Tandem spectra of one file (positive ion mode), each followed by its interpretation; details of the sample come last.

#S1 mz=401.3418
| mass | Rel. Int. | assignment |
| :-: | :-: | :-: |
| 57.071 | 11 | C4H9+ |
| 69.070 | 8 | C5H9+ |
| 81.070 | 16 | C6H9+ |
| 85.065 | 14 | C5H9O+ |
| 95.086 | 9 | C7H11+ |
| 109.065 | 14 | C7H9O+ |
| 109.101 | 4 | C8H13+ |
| 127.075 | 60 | C7H11O2+ |
| 135.117 | 8 | C10H15+ |
| 151.112 | 4 | C10H15O+ |
| 291.268 | 100 | C20H35O+ |
| 292.272 | 23 |  |
| 383.330 | 7 | C27H43O+ (loss of H2O) |
| 401.341 | 14 | precursor |
Identity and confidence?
Best ion formula, uncertain: C27H45O2+. Confidence 0.64. Observed at 5.6 min.

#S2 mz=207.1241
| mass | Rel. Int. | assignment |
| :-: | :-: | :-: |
| 83.061 | 15 | C4H7N2+ |
| 84.045 | 4 | C4H6NO+ |
| 124.087 | 22 | C6H10N3+ (loss of C4H5NO) |
| 148.087 | 22 | C8H10N3+ (loss of C2H5NO) |
| 149.071 | 8 | C8H9N2O+ (loss of C2H6N2) |
| 165.114 | 100 | C8H13N4+ (loss of C2H2O) |
| 166.098 | 25 | C8H12N3O+ (loss of C2H3N) |
| 166.117 | 8 |  |
| 207.124 | 28 | precursor |
Identity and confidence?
The ion is C10H15N4O+. Confidence 0.95. Observed at 5.6 min.

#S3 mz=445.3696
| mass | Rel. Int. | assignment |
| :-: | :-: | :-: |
| 69.070 | 18 | C5H9+ |
| 81.070 | 29 | C6H9+ |
| 95.086 | 33 | C7H11+ |
| 107.086 | 20 | C8H11+ |
| 109.101 | 29 | C8H13+ |
| 121.101 | 17 | C9H13+ |
| 123.117 | 16 | C9H15+ |
| 175.112 | 21 | C12H15O+ |
| 191.107 | 50 | C12H15O2+ |
| 287.200 | 30 | C19H27O2+ |
| 409.347 | 20 | C29H45O+ (loss of 2 H2O) |
| 411.325 | 17 | C28H43O2+ (loss of CH6O) |
| 427.358 | 100 | C29H47O2+ (loss of H2O) |
| 428.361 | 37 |  |
Which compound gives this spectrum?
Likely formula C29H48O3 ([M+H]+, ion C29H49O3+). Class: Steroids and steroid derivatives. Confidence 0.97. Observed at 5.3 min.

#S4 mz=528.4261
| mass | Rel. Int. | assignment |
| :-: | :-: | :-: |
| 57.070 | 21 | C4H9+ |
| 71.086 | 26 | C5H11+ |
| 81.070 | 100 | C6H9+ |
| 83.049 | 38 | C5H7O+ |
| 89.060 | 44 |  |
| 101.060 | 37 | C5H9O2+ |
| 127.075 | 22 | C7H11O2+ |
| 129.055 | 25 | C6H9O3+ |
| 133.086 | 24 |  |
| 163.112 | 21 | C11H15O+ |
| 167.107 | 29 | C10H15O2+ |
| 191.107 | 46 | C12H15O2+ |
| 209.117 | 92 | C12H17O3+ |
| 227.128 | 19 | C12H19O4+ |
What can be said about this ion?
Likely formula C30H54O6 ([M+NH4]+, ion C30H58NO6+). Confidence 0.93. Observed at 5.7 min.

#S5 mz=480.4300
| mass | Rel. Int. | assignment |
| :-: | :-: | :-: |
| 57.070 | 24 | C4H9+ |
| 69.070 | 4 | C5H9+ |
| 71.086 | 26 | C5H11+ |
| 73.065 | 5 | C4H9O+ |
| 83.086 | 5 | C6H11+ |
| 85.101 | 18 | C6H13+ |
| 89.060 | 100 |  |
| 97.101 | 6 | C7H13+ |
| 133.086 | 49 |  |
| 177.112 | 11 |  |
| 239.149 | 17 | C10H23O6+ |
| 435.328 | 4 |  |
| 463.400 | 16 | C26H55O6+ (loss of NH3) |
| 464.404 | 4 |  |
Identity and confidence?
Likely formula C26H54O6 ([M+NH4]+, ion C26H58NO6+). Class: Organooxygen compounds. Confidence 0.99. Observed at 5.5 min.
Possible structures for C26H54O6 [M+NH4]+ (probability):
  48% 2-[2-[2-[2-(2-hexadecoxyethoxy)ethoxy]ethoxy]ethoxy]ethanol, CCCCCCCCCCCCCCCCOCCOCCOCCOCCOCCO
  52% none of these

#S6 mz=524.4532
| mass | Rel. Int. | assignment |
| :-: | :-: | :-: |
| 57.034 | 7 | C3H5O+ |
| 57.070 | 22 | C4H9+ |
| 59.050 | 5 | C3H7O+ |
| 71.086 | 22 | C5H11+ |
| 73.065 | 5 | C4H9O+ |
| 83.086 | 5 | C6H11+ |
| 85.101 | 18 | C6H13+ |
| 89.060 | 100 |  |
| 97.101 | 5 | C7H13+ |
| 117.091 | 4 | C6H13O2+ |
| 133.086 | 45 |  |
| 177.112 | 13 |  |
| 283.176 | 10 | C12H27O7+ |
| 507.426 | 9 | C28H59O7+ (loss of NH3) |
Best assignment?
Likely formula C28H58O7 ([M+NH4]+, ion C28H62NO7+). Class: Organooxygen compounds. Confidence 0.98. Observed at 5.5 min.
Possible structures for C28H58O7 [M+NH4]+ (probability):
  49% CCCCCCCCCCCCCCCCOCCOCCOCCOCCOCCOCCO
  51% none of these

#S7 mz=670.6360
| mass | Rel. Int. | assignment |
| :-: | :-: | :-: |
| 57.034 | 22 | C3H5O+ |
| 57.070 | 17 | C4H9+ |
| 59.050 | 81 | C3H7O+ |
| 60.045 | 100 | C2H6NO+ |
| 71.086 | 15 | C5H11+ |
| 83.086 | 16 | C6H11+ |
| 87.044 | 33 | C4H7O2+ |
| 89.060 | 24 |  |
| 95.086 | 24 | C7H11+ |
| 117.091 | 19 | C6H13O2+ |
| 264.269 | 51 | C18H34N+ |
| 282.279 | 87 | C18H36NO+ |
| 300.289 | 32 | C18H38NO2+ |
| 652.624 | 29 | C41H82NO4+ (loss of H2O) |
What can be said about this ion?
Likely formula C41H83NO5 ([M+H]+, ion C41H84NO5+). Class: Sphingolipids. Confidence 0.97. Observed at 5.7 min.

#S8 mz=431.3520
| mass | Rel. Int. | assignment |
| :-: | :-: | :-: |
| 57.070 | 5 | C4H9+ |
| 71.086 | 4 | C5H11+ |
| 83.086 | 4 | C6H11+ |
| 85.101 | 4 | C6H13+ |
| 87.044 | 6 | C4H7O2+ |
| 89.060 | 42 |  |
| 95.086 | 10 | C7H11+ |
| 107.086 | 5 | C8H11+ |
| 119.086 | 100 | C9H11+ |
| 133.086 | 24 |  |
| 135.081 | 36 | C9H11O+ |
| 148.076 | 5 |  |
| 413.342 | 6 | C28H45O2+ (loss of H2O) |
| 431.354 | 19 | precursor |
What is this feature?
The ion is C28H47O3+. Confidence 0.99. Observed at 5.6 min.

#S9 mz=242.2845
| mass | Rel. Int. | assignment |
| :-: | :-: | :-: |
| 57.070 | 36 | C4H9+ |
| 69.070 | 3 | C5H9+ |
| 71.086 | 29 | C5H11+ |
| 81.070 | 1 |  |
| 85.101 | 18 | C6H13+ |
| 95.086 | 2 |  |
| 184.889 | 2 |  |
| 242.284 | 100 | precursor |
Which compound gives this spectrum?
The ion is C16H36N+. Class: Organonitrogen compounds. Confidence 1.00. Observed at 5.2 min.

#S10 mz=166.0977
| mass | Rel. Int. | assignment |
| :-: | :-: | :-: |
| 83.061 | 4 | C4H7N2+ (loss of C4H5NO) |
| 84.045 | 21 | C4H6NO+ (loss of C4H6N2) |
| 85.040 | 6 | C3H5N2O+ (loss of C5H7N) |
| 124.087 | 100 | C6H10N3+ (loss of C2H2O) |
| 125.071 | 13 | C6H9N2O+ (loss of C2H3N) |
| 125.082 | 16 |  |
| 125.091 | 6 |  |
| 126.066 | 8 | C5H8N3O+ (loss of C3H4) |
| 148.087 | 7 | C8H10N3+ (loss of H2O) |
| 149.071 | 9 | C8H9N2O+ (loss of NH3) |
| 166.098 | 71 | precursor |
What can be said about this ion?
Likely formula C8H11N3O ([M+H]+, ion C8H12N3O+). Confidence 0.87. Observed at 5.8 min.
Possible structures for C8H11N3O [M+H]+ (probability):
  9% N-(2,5-dimethylpyrimidin-4-yl)acetamide, CC(=O)Nc1nc(C)ncc1C (in silico)
  4% CC(=O)Nc1cnc(C)nc1C (in silico)
  4% CC(=O)Nc1nc(C)cnc1C (in silico)
  83% none of these

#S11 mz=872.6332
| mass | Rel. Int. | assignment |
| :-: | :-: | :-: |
| 69.070 | 5 | C5H9+ |
| 83.086 | 4 | C6H11+ |
| 87.044 | 6 | C4H7O2+ |
| 89.060 | 38 | C4H9O2+ |
| 95.085 | 5 | C7H11+ |
| 133.086 | 25 | C6H13O3+ |
| 177.113 | 5 | C8H17O4+ |
| 184.074 | 7 |  |
| 309.278 | 100 | C20H37O2+ |
| 310.282 | 16 |  |
Best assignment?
Likely formula C44H86O15 ([M+NH4]+, ion C44H90NO15+). Confidence 0.91. Observed at 5.2 min.
Possible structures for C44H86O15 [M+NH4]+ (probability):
  20% CCCCCCCCC=CCCCCCCCC(=O)OCCOCCOCCOCCOCCOCCOCCOCCOCCOCCOCCOCCOCCO (in silico)
  80% none of these

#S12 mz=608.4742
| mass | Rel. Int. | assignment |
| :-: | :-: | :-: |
| 59.050 | 5 | C3H7O+ |
| 69.070 | 4 | C5H9+ |
| 71.086 | 6 | C5H11+ |
| 81.070 | 5 | C6H9+ |
| 89.060 | 18 |  |
| 95.086 | 5 | C7H11+ |
| 133.086 | 8 |  |
| 309.278 | 100 | C20H37O2+ |
| 310.282 | 21 |  |
Identity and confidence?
Likely formula C32H62O9 ([M+NH4]+, ion C32H66NO9+). Class: Fatty Acyls. Confidence 0.97. Observed at 5.3 min.
Possible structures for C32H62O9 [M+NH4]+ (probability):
  17% CCCCCCCCC=CCCCCCCCC(=O)OCCOCCOCCOCCOCCOCCOCCO (in silico)
  83% none of these

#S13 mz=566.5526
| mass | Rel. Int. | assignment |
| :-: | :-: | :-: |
| 236.237 | 11 | C16H30N+ |
| 252.269 | 10 | C17H34N+ |
| 264.269 | 100 | C18H34N+ |
| 265.272 | 18 |  |
| 282.279 | 17 | C18H36NO+ |
| 310.309 | 7 | C20H40NO+ |
| 548.540 | 6 | C36H70NO2+ (loss of H2O) |
What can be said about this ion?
Level 3: Cer 18:1;O2/18:0 | C36H71NO3 | [M+H]+. Double-bond positions are not determined. Observed at 5.7 min.

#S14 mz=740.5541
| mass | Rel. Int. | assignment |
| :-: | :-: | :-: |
| 59.050 | 14 | C3H7O+ |
| 87.044 | 5 | C4H7O2+ |
| 89.060 | 25 | C4H9O2+ |
| 117.091 | 4 | C6H13O2+ |
| 133.086 | 14 | C6H13O3+ |
| 309.278 | 100 | C20H37O2+ |
| 310.282 | 18 |  |
What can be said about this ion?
Likely formula C38H74O12 ([M+NH4]+, ion C38H78NO12+). Class: Fatty Acyls. Confidence 0.98. Observed at 5.3 min.
Possible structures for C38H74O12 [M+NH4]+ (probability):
  22% CCCCCCCCC=CCCCCCCCC(=O)OCCOCCOCCOCCOCCOCCOCCOCCOCCOCCO (in silico)
  78% none of these

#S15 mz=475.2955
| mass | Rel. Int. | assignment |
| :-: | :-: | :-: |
| 57.070 | 17 | C4H9+ |
| 251.047 | 64 | C12H12O4P+ |
| 252.050 | 8 |  |
| 307.109 | 60 | C16H20O4P+ |
| 308.112 | 9 |  |
| 363.172 | 100 | C20H28O4P+ |
| 364.176 | 21 |  |
| 419.235 | 15 | C24H36O4P+ (loss of C4H8) |
Annotation?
Likely formula C28H43O4P ([M+H]+, ion C28H44O4P+). Class: Organic phosphoric acids and derivatives. Confidence 0.90. Observed at 5.5 min.
Possible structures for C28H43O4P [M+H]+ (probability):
  30% bis(2,4-ditert-butylphenyl) hydrogen phosphate, CC(C)(C)c1ccc(OP(=O)(O)Oc2ccc(C(C)(C)C)cc2C(C)(C)C)c(C(C)(C)C)c1
  7% bis(2,6-ditert-butylphenyl) hydrogen phosphate, CC(C)(C)c1cccc(C(C)(C)C)c1OP(=O)(O)Oc1c(C(C)(C)C)cccc1C(C)(C)C
  4% CC(C)(C)CC(C)(C)c1ccc(OP(=O)(O)Oc2ccc(C(C)(C)CC(C)(C)C)cc2)cc1
  3% bis(3,5-ditert-butylphenyl) hydrogen phosphate, CC(C)(C)c1cc(OP(=O)(O)Oc2cc(C(C)(C)C)cc(C(C)(C)C)c2)cc(C(C)(C)C)c1
  56% none of these

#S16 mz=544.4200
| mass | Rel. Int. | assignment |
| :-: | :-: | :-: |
| 57.070 | 37 | C4H9+ |
| 81.070 | 48 | C6H9+ |
| 85.101 | 28 | C6H13+ |
| 95.086 | 56 | C7H11+ |
| 99.044 | 44 | C5H7O2+ |
| 123.080 | 100 | C8H11O+ |
| 165.091 | 29 | C10H13O2+ |
| 187.097 | 29 | C9H15O4+ |
| 207.102 | 69 | C12H15O3+ |
| 225.112 | 45 | C12H17O4+ |
| 243.123 | 60 | C12H19O5+ |
| 341.306 | 56 | C21H41O3+ |
| 509.385 | 78 | C30H53O6+ (loss of H2O + NH3) |
| 510.388 | 33 |  |
Best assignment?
Likely formula C30H54O7 ([M+NH4]+, ion C30H58NO7+). Confidence 0.99. Observed at 5.6 min.

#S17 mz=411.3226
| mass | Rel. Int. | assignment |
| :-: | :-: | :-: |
| 81.070 | 37 | C6H9+ |
| 95.086 | 84 | C7H11+ |
| 107.086 | 65 | C8H11+ |
| 109.101 | 72 | C8H13+ |
| 119.086 | 61 | C9H11+ |
| 121.101 | 100 | C9H13+ |
| 133.101 | 64 | C10H13+ |
| 135.117 | 58 | C10H15+ |
| 147.117 | 37 | C11H15+ |
| 159.117 | 45 | C12H15+ |
| 161.133 | 37 | C12H17+ |
| 201.164 | 70 | C15H21+ |
| 203.180 | 42 | C15H23+ |
| 315.232 | 38 | C21H31O2+ (loss of C7H12) |
Annotation?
The ion is C28H43O2+. Confidence 1.00. Observed at 5.3 min.

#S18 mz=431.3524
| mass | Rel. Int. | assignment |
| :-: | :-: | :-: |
| 57.071 | 41 | C4H9+ |
| 71.086 | 35 | C5H11+ |
| 81.070 | 73 | C6H9+ |
| 83.086 | 34 | C6H11+ |
| 89.060 | 100 |  |
| 93.070 | 30 | C7H9+ |
| 95.086 | 78 | C7H11+ |
| 107.086 | 34 | C8H11+ |
| 109.101 | 43 | C8H13+ |
| 119.086 | 77 | C9H11+ |
| 133.086 | 76 |  |
| 135.081 | 31 | C9H11O+ |
| 413.340 | 85 | C28H45O2+ (loss of H2O) |
| 414.344 | 30 |  |
Identity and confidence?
Likely formula C28H46O3 ([M+H]+, ion C28H47O3+). Confidence 0.83. Observed at 5.2 min.

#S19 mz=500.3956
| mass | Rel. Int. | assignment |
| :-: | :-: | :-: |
| 81.070 | 52 | C6H9+ |
| 101.060 | 18 | C5H9O2+ |
| 109.101 | 8 | C8H13+ |
| 121.101 | 8 | C9H13+ |
| 129.055 | 12 | C6H9O3+ |
| 149.096 | 20 | C10H13O+ |
| 163.112 | 18 | C11H15O+ |
| 167.107 | 49 | C10H15O2+ |
| 191.107 | 33 | C12H15O2+ |
| 209.117 | 100 | C12H17O3+ |
| 210.121 | 11 |  |
| 227.128 | 16 | C12H19O4+ |
| 465.357 | 25 | C28H49O5+ (loss of H2O + NH3) |
| 466.361 | 9 |  |
What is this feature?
Likely formula C28H50O6 ([M+NH4]+, ion C28H54NO6+). Confidence 0.97. Observed at 5.5 min.

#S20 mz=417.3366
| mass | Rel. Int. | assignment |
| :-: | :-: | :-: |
| 57.070 | 10 | C4H9+ |
| 69.070 | 13 | C5H9+ |
| 71.086 | 9 | C5H11+ |
| 95.086 | 14 | C7H11+ |
| 97.065 | 17 | C6H9O+ |
| 109.101 | 9 | C8H13+ |
| 125.060 | 29 | C7H9O2+ |
| 143.071 | 18 | C7H11O3+ |
| 273.221 | 10 | C19H29O+ |
| 341.284 | 100 | C24H37O+ (loss of C3H8O2) |
| 342.288 | 26 |  |
| 381.316 | 36 | C27H41O+ (loss of 2 H2O) |
| 382.320 | 10 |  |
| 399.325 | 9 | C27H43O2+ (loss of H2O) |
Best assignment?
The ion is C27H45O3+. Confidence 0.92. Observed at 5.3 min.

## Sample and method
Sample origin: Homo sapiens
MS platform: Q Exactive
Study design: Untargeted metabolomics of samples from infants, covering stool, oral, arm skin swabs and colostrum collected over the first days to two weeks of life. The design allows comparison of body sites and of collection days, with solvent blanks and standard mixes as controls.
Time: day 6
Method: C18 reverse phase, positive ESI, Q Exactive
Extract: ethanol-water (9:1)
Material: feces
Accession: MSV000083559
